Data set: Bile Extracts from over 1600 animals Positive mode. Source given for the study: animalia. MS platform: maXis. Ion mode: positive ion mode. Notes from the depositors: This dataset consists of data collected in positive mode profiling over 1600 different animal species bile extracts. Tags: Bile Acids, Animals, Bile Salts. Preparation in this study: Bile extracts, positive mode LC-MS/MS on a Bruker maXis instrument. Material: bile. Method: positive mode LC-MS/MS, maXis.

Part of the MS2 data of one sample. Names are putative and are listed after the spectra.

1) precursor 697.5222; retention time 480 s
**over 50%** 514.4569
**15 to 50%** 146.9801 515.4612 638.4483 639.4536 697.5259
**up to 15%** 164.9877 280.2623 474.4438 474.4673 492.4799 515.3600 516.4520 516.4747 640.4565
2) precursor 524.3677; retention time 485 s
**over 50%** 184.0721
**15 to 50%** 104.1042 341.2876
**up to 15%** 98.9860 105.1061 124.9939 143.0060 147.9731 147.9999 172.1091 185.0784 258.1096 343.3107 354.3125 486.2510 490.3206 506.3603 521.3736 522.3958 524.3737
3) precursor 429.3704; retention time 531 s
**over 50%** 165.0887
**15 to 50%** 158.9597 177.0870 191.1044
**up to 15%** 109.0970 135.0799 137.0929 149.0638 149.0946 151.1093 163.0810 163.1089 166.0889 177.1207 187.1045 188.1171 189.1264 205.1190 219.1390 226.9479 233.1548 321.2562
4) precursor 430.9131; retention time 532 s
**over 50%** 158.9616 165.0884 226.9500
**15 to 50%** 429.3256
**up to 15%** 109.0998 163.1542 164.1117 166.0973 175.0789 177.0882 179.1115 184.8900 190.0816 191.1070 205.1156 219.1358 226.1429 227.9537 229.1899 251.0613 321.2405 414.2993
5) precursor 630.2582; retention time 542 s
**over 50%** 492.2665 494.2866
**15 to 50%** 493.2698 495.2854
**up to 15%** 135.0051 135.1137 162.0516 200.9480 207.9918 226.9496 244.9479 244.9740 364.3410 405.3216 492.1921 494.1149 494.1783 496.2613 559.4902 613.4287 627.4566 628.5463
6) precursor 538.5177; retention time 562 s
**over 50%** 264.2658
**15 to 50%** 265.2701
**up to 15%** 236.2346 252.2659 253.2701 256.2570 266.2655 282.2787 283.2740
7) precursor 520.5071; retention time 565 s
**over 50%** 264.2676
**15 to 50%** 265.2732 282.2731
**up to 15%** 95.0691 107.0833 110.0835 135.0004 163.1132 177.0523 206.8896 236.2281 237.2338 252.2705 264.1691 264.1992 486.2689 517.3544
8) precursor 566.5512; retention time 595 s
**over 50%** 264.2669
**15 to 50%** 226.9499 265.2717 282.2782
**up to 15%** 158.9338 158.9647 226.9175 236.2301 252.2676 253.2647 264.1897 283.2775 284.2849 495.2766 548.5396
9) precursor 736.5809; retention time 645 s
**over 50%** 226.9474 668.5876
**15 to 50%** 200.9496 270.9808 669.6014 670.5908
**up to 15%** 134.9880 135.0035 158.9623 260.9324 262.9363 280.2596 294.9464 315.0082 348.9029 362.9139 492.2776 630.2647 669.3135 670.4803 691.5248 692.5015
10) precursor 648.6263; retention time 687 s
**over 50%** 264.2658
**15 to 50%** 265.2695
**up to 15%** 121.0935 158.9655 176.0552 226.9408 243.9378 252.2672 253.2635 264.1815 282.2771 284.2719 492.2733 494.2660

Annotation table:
1 (697.5222): Lipid SM 32:1;O2 (C37H75N2O6P, [M+Na]+); chains and positions are not fixed.
Annotated peaks: 638.4483: C34H66NNaO6P+ (C3H9N lost); 697.5259: C37H75N2NaO6P+ (precursor)
2 (524.3677): Composition C26H55NO7P+; not identified further.
Annotated peaks: 184.0721: C5H15NO4P+; 506.3603: C26H53NO6P+ (H2O lost)
3 (429.3704): Composition C29H49O2+; not identified further.
Annotated peaks: 135.0799: C9H11O+; 149.0946: C10H13O+; 151.1093: C10H15O+; 165.0887: C10H13O2+; 189.1264: C13H17O+; 191.1044: C12H15O2+; 205.1190: C13H17O2+
4 (430.9131): No confident match or formula.
5 (630.2582): No confident match or formula.
6 (538.5177): Fragments are those of a ceramide. Mass fits Cer 18:1;O2/16:0, C34H67NO3, as [M+H]+.
Annotated peaks: 252.2659: C17H34N+; 264.2658: C18H34N+; 282.2787: C18H36NO+
7 (520.5071): Cer 18:1;O2/16:0, C34H67NO3, [M+H-H2O]+; ceramide by its class-specific fragments.
Annotated peaks: 264.2676: C18H34N+
8 (566.5512): Fragments are those of a ceramide. Mass fits Cer 18:1;O2/18:0, C36H71NO3, as [M+H]+.
Annotated peaks: 252.2676: C17H34N+; 264.2669: C18H34N+; 282.2782: C18H36NO+; 548.5396: C36H70NO2+ (H2O lost)
9 (736.5809): Unassigned.
10 (648.6263): Fragments are those of a ceramide. Mass fits Cer 18:1;O2/24:1, C42H81NO3, as [M+H]+. Double-bond positions are not determined.
Annotated peaks: 252.2672: C17H34N+; 264.2658: C18H34N+; 282.2771: C18H36NO+
